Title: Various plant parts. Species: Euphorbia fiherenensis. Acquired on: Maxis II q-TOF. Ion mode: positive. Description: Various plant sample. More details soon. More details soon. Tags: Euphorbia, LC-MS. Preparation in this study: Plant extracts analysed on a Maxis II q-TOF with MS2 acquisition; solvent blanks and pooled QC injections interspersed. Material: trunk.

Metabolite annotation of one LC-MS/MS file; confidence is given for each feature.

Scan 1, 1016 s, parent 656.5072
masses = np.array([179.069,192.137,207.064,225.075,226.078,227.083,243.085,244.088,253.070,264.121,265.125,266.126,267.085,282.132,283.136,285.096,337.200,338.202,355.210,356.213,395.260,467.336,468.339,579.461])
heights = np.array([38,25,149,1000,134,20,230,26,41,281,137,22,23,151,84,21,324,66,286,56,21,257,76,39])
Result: The ion is C37H70NO8+. Likely class: Carboxylic acids and derivatives.
Fragment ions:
  467.336 = C27H47O6+
  355.210 = C19H31O6+
  337.200 = C19H29O5+
  283.136 = C11H23O8+
  282.132 = C14H20NO5+
  264.121 = C14H18NO4+
  253.070 = C12H13O6+
  243.085 = C11H15O6+
  225.075 = C11H13O5+
  207.064 = C11H11O4+

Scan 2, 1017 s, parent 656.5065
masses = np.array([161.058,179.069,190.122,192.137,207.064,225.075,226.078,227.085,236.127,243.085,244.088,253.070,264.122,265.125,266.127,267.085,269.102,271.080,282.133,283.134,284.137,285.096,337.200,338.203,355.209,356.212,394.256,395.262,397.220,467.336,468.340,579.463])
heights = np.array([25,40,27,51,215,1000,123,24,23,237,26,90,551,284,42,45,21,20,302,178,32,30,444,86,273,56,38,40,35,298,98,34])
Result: The ion is C37H70NO8+. Likely class: Carboxylic acids and derivatives.
Fragment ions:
  467.336 = C27H47O6+
  395.262 = C19H39O8+
  355.209 = C19H31O6+
  337.200 = C19H29O5+
  283.134 = C18H19O3+
  282.133 = C14H20NO5+
  267.085 = C13H15O6+
  264.122 = C14H18NO4+
  253.070 = C12H13O6+
  243.085 = C11H15O6+
  225.075 = C11H13O5+
  207.064 = C11H11O4+
  192.137 = C12H18NO+

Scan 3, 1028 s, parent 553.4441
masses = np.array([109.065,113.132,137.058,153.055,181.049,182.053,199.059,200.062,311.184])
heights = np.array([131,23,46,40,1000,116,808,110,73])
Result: C33H61O6+; most likely C33H60O6 as [M+H]+. No structure assigned.
Chance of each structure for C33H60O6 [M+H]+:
  tris(2-ethylhexyl) cyclohexane-1,2,4-tricarboxylate, CCCCC(CC)COC(=O)C1CCC(C(=O)OCC(CC)CCCC)C(C(=O)OCC(CC)CCCC)C1, p=0.13
  tris(2-ethylhexyl) cyclohexane-1,2,3-tricarboxylate, CCCCC(CC)COC(=O)C1CCCC(C(=O)OCC(CC)CCCC)C1C(=O)OCC(CC)CCCC, p=0.13
  trioctyl cyclohexane-1,3,5-tricarboxylate, CCCCCCCCOC(=O)C1CC(C(=O)OCCCCCCCC)CC(C(=O)OCCCCCCCC)C1, p=0.06
  tris(2-ethylhexyl) cyclohexane-1,3,5-tricarboxylate, CCCCC(CC)COC(=O)C1CC(C(=O)OCC(CC)CCCC)CC(C(=O)OCC(CC)CCCC)C1, p=0.04
  tris(6-methylheptyl) cyclohexane-1,3,5-tricarboxylate, CC(C)CCCCCOC(=O)C1CC(C(=O)OCCCCCC(C)C)CC(C(=O)OCCCCCC(C)C)C1, p=0.03
  none of these, p=0.61
Fragment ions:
  311.184 = C17H27O5+
  199.059 = C9H11O5+
  181.049 = C9H9O4+
  137.058 = C8H9O2+
  109.065 = C7H9O+

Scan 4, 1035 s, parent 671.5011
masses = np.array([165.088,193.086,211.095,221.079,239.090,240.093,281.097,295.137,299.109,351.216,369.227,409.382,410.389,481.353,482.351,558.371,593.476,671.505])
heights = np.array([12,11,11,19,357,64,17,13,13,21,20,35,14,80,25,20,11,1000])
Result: Not annotated.

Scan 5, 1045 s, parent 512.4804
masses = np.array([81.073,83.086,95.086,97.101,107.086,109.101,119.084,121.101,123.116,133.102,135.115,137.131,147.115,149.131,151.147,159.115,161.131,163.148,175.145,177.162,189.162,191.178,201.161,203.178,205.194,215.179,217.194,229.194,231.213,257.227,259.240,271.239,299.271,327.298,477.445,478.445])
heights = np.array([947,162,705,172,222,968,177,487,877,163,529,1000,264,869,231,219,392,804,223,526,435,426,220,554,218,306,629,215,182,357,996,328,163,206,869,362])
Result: The ion is C35H62NO+.
Fragment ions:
  477.445 = C35H57+
  299.271 = C22H35+
  271.239 = C20H31+
  259.240 = C19H31+
  257.227 = C19H29+
  231.213 = C17H27+
  229.194 = C17H25+
  217.194 = C16H25+
  215.179 = C16H23+
  205.194 = C15H25+
  203.178 = C15H23+
  201.161 = C15H21+
  191.178 = C14H23+
  189.162 = C14H21+
  177.162 = C13H21+
  163.148 = C12H19+
  161.131 = C12H17+
  159.115 = C12H15+
  151.147 = C11H19+
  149.131 = C11H17+
  147.115 = C11H15+
  137.131 = C10H17+
  135.115 = C10H15+
  133.102 = C10H13+
  123.116 = C9H15+
  121.101 = C9H13+
  119.084 = C9H11+
  109.101 = C8H13+
  107.086 = C8H11+
  97.101 = C7H13+
  95.086 = C7H11+
  83.086 = C6H11+

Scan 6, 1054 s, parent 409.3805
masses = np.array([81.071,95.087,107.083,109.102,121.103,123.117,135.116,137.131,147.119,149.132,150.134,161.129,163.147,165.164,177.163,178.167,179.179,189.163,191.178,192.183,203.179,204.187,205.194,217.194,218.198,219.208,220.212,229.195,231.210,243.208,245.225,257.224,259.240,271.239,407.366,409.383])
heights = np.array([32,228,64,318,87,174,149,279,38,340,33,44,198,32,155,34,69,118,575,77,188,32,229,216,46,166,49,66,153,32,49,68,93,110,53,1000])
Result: The ion is C30H49+.
Chance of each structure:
  beta-amyrin, CC1(C)CCC2(C)CCC3(C)C(=CCC4C5(C)CCC(O)C(C)(C)C5CCC43C)C2C1 as [M+H-H2O]+, p=0.07
  Dammarenediol II, CC(C)=CCCC(C)(O)C1CCC2(C)C1CCC1C3(C)CCC(O)C(C)(C)C3CCC12C as [M+H-2H2O]+, p=0.06
  none of these, p=0.87
Fragment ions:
  409.383 = C30H49+ precursor
  271.239 = C20H31+
  259.240 = C19H31+
  257.224 = C19H29+
  245.225 = C18H29+
  243.208 = C18H27+
  231.210 = C17H27+
  229.195 = C17H25+
  219.208 = C16H27+
  217.194 = C16H25+
  205.194 = C15H25+
  203.179 = C15H23+
  191.178 = C14H23+
  189.163 = C14H21+
  179.179 = C13H23+
  177.163 = C13H21+
  165.164 = C12H21+
  163.147 = C12H19+
  149.132 = C11H17+
  137.131 = C10H17+
  135.116 = C10H15+
  123.117 = C9H15+
  121.103 = C9H13+
  109.102 = C8H13+
  81.071 = C6H9+

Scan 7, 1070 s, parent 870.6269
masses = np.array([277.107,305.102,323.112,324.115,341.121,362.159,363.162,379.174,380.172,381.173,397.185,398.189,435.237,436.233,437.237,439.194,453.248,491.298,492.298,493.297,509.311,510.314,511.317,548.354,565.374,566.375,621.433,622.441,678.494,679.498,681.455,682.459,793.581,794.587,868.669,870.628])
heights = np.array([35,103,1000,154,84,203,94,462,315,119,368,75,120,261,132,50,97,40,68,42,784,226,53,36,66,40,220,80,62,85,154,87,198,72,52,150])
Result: No annotation.

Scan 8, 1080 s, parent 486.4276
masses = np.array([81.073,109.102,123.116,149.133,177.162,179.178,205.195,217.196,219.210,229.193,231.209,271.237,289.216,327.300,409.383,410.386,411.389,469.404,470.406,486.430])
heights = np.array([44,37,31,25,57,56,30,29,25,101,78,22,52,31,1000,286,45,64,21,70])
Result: C32H56NO2+; most likely C32H52O2 as [M+NH4]+. No structure assigned. Likely class: Prenol lipids.
Chance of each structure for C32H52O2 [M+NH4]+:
  lupeol acetate, C=C(C)C1CCC2(C)CCC3(C)C(CCC4C5(C)CCC(OC(C)=O)C(C)(C)C5CCC43C)C12, p=0.18
  taraxasterol acetate, C=C1CCC2(C)CCC3(C)C(CCC4C5(C)CCC(OC(C)=O)C(C)(C)C5CCC43C)C2C1C, p=0.12
  Germanicol acetate, CC(=O)OC1CCC2(C)C(CCC3(C)C2CCC2C4=CC(C)(C)CCC4(C)CCC23C)C1(C)C, p=0.09
  none of these, p=0.61
Fragment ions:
  486.430 = C32H56NO2+ precursor
  469.404 = C32H53O2+
  409.383 = C30H49+
  289.216 = C19H29O2+
  231.209 = C17H27+
  229.193 = C17H25+
  179.178 = C13H23+
  177.162 = C13H21+

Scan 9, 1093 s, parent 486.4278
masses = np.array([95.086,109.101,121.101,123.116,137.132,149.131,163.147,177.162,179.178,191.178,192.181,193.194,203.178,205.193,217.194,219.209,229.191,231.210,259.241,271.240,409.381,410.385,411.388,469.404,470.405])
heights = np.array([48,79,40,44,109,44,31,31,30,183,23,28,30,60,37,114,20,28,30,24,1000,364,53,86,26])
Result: C32H56NO2+; most likely C32H52O2 as [M+NH4]+. No structure assigned. Likely class: Prenol lipids.
Chance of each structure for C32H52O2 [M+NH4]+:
  lupeol acetate, C=C(C)C1CCC2(C)CCC3(C)C(CCC4C5(C)CCC(OC(C)=O)C(C)(C)C5CCC43C)C12, p=0.19
  taraxasterol acetate, C=C1CCC2(C)CCC3(C)C(CCC4C5(C)CCC(OC(C)=O)C(C)(C)C5CCC43C)C2C1C, p=0.12
  Germanicol acetate, CC(=O)OC1CCC2(C)C(CCC3(C)C2CCC2C4=CC(C)(C)CCC4(C)CCC23C)C1(C)C, p=0.09
  none of these, p=0.60
Fragment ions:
  469.404 = C32H53O2+
  409.381 = C30H49+
  219.209 = C16H27+
  205.193 = C15H25+
  191.178 = C14H23+
  149.131 = C11H17+
  137.132 = C10H17+
  123.116 = C9H15+
  121.101 = C9H13+
  109.101 = C8H13+
  95.086 = C7H11+

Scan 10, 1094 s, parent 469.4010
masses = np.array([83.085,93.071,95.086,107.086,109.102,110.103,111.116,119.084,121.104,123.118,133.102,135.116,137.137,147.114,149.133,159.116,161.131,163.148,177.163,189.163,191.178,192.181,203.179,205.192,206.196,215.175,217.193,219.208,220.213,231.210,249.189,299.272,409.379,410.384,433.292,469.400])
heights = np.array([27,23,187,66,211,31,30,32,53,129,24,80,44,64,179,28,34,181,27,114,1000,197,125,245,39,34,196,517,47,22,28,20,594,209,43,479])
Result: The ion is C32H53O2+. Likely class: Prenol lipids.
Fragment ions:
  469.400 = C32H53O2+ precursor
  409.379 = C30H49+
  219.208 = C16H27+
  217.193 = C16H25+
  205.192 = C15H25+
  203.179 = C15H23+
  191.178 = C14H23+
  189.163 = C14H21+
  163.148 = C12H19+
  149.133 = C11H17+
  135.116 = C10H15+
  123.118 = C9H15+
  109.102 = C8H13+
  107.086 = C8H11+
  95.086 = C7H11+

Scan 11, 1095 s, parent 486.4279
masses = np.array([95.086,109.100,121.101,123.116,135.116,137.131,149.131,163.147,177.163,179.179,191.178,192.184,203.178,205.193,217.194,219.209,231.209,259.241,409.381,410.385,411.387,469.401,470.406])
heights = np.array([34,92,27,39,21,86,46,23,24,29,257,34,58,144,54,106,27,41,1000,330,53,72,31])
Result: C32H56NO2+; most likely C32H52O2 as [M+NH4]+. No structure assigned. Likely class: Prenol lipids.
Chance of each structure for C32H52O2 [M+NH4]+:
  lupeol acetate, C=C(C)C1CCC2(C)CCC3(C)C(CCC4C5(C)CCC(OC(C)=O)C(C)(C)C5CCC43C)C12, p=0.19
  taraxasterol acetate, C=C1CCC2(C)CCC3(C)C(CCC4C5(C)CCC(OC(C)=O)C(C)(C)C5CCC43C)C2C1C, p=0.12
  Germanicol acetate, CC(=O)OC1CCC2(C)C(CCC3(C)C2CCC2C4=CC(C)(C)CCC4(C)CCC23C)C1(C)C, p=0.09
  none of these, p=0.60
Fragment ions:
  469.401 = C32H53O2+
  409.381 = C30H49+
  259.241 = C19H31+
  219.209 = C16H27+
  217.194 = C16H25+
  205.193 = C15H25+
  203.178 = C15H23+
  191.178 = C14H23+
  149.131 = C11H17+
  137.131 = C10H17+
  109.100 = C8H13+

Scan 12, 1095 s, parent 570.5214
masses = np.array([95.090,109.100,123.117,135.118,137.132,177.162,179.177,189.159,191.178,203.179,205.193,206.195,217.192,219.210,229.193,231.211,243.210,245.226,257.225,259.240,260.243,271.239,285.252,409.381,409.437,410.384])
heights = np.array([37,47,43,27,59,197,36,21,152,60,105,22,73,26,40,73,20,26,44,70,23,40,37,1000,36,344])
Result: C38H68NO2+; most likely C38H64O2 as [M+NH4]+. No structure assigned.
Chance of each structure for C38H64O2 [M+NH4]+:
  CCCCCCCC(=O)OC1CCC2(C)C3=C(CCC2C1(C)C)C1(C)CCC(C(C)CCC=C(C)C)C1(C)CC3, p=0.17
  none of these, p=0.83
Fragment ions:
  409.381 = C30H49+
  259.240 = C19H31+
  257.225 = C19H29+
  231.211 = C17H27+
  229.193 = C17H25+
  205.193 = C15H25+
  203.179 = C15H23+
  191.178 = C14H23+
  177.162 = C13H21+
  137.132 = C10H17+
  123.117 = C9H15+
  109.100 = C8H13+

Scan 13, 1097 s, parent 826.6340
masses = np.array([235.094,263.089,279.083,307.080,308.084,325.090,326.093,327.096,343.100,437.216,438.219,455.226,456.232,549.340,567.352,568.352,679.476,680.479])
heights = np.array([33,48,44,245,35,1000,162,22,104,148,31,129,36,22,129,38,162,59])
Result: No annotation.

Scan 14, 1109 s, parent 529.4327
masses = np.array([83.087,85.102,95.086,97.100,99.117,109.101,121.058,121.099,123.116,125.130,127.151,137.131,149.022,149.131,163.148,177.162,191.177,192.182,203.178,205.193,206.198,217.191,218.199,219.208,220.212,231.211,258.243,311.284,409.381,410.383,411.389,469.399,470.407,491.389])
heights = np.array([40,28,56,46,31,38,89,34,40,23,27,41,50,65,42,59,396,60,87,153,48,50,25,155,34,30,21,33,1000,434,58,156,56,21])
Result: Unassigned.

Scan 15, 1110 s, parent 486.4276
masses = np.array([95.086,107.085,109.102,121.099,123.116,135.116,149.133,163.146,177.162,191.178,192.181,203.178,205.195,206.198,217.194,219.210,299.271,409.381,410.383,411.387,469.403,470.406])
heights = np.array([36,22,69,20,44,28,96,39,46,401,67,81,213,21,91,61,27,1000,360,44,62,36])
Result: C32H56NO2+; most likely C32H52O2 as [M+NH4]+. No structure assigned. Likely class: Prenol lipids.
Chance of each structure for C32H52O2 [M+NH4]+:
  lupeol acetate, C=C(C)C1CCC2(C)CCC3(C)C(CCC4C5(C)CCC(OC(C)=O)C(C)(C)C5CCC43C)C12, p=0.19
  taraxasterol acetate, C=C1CCC2(C)CCC3(C)C(CCC4C5(C)CCC(OC(C)=O)C(C)(C)C5CCC43C)C2C1C, p=0.12
  Germanicol acetate, CC(=O)OC1CCC2(C)C(CCC3(C)C2CCC2C4=CC(C)(C)CCC4(C)CCC23C)C1(C)C, p=0.09
  none of these, p=0.60
Fragment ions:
  469.403 = C32H53O2+
  409.381 = C30H49+
  219.210 = C16H27+
  217.194 = C16H25+
  205.195 = C15H25+
  203.178 = C15H23+
  191.178 = C14H23+
  177.162 = C13H21+
  149.133 = C11H17+
  123.116 = C9H15+
  109.102 = C8H13+

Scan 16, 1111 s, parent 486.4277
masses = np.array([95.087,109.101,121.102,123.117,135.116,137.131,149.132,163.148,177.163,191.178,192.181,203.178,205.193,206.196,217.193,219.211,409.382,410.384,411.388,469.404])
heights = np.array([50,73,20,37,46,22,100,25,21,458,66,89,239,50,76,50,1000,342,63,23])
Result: C32H56NO2+; most likely C32H52O2 as [M+NH4]+. No structure assigned. Likely class: Prenol lipids.
Chance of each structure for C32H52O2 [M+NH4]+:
  lupeol acetate, C=C(C)C1CCC2(C)CCC3(C)C(CCC4C5(C)CCC(OC(C)=O)C(C)(C)C5CCC43C)C12, p=0.19
  taraxasterol acetate, C=C1CCC2(C)CCC3(C)C(CCC4C5(C)CCC(OC(C)=O)C(C)(C)C5CCC43C)C2C1C, p=0.12
  Germanicol acetate, CC(=O)OC1CCC2(C)C(CCC3(C)C2CCC2C4=CC(C)(C)CCC4(C)CCC23C)C1(C)C, p=0.09
  none of these, p=0.60
Fragment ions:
  409.382 = C30H49+
  219.211 = C16H27+
  217.193 = C16H25+
  205.193 = C15H25+
  203.178 = C15H23+
  191.178 = C14H23+
  149.132 = C11H17+
  135.116 = C10H15+
  109.101 = C8H13+
  95.087 = C7H11+

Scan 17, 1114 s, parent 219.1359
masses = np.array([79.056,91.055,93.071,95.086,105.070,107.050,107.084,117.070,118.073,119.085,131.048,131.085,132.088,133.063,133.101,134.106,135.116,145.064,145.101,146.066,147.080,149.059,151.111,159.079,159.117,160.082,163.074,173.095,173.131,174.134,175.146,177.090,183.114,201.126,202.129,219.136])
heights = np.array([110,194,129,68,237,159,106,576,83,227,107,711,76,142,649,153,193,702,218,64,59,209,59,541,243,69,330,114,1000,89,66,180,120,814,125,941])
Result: Ion formula probably C14H19O2+. Another ion of the same compound would help confirm this.
Fragment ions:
  219.136 = C14H19O2+ precursor
  201.126 = C14H17O+
  177.090 = C11H13O2+
  175.146 = C13H19+
  173.131 = C13H17+
  173.095 = C12H13O+
  163.074 = C10H11O2+
  159.117 = C12H15+
  159.079 = C11H11O+
  151.111 = C10H15O+
  149.059 = C9H9O2+
  147.080 = C10H11O+
  145.101 = C11H13+
  145.064 = C10H9O+
  135.116 = C10H15+
  133.101 = C10H13+
  133.063 = C9H9O+
  131.085 = C10H11+
  131.048 = C9H7O+
  119.085 = C9H11+
  117.070 = C9H9+
  107.084 = C8H11+
  107.050 = C7H7O+
  105.070 = C8H9+
  95.086 = C7H11+
  93.071 = C7H9+
  91.055 = C7H7+

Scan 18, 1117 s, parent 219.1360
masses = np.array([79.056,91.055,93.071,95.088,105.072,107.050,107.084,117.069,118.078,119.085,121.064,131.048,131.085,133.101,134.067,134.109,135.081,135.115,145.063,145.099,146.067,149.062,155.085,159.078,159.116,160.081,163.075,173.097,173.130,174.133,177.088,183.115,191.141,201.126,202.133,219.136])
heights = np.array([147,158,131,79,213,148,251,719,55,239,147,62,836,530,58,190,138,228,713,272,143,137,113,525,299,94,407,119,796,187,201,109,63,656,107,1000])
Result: Ion formula probably C14H19O2+. Another ion of the same compound would help confirm this.
Fragment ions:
  219.136 = C14H19O2+ precursor
  201.126 = C14H17O+
  191.141 = C13H19O+
  183.115 = C14H15+
  173.130 = C13H17+
  173.097 = C12H13O+
  163.075 = C10H11O2+
  159.116 = C12H15+
  159.078 = C11H11O+
  155.085 = C12H11+
  145.099 = C11H13+
  145.063 = C10H9O+
  135.115 = C10H15+
  135.081 = C9H11O+
  133.101 = C10H13+
  131.085 = C10H11+
  131.048 = C9H7O+
  121.064 = C8H9O+
  119.085 = C9H11+
  117.069 = C9H9+
  107.084 = C8H11+
  107.050 = C7H7O+
  105.072 = C8H9+
  93.071 = C7H9+
  91.055 = C7H7+
  79.056 = C6H7+
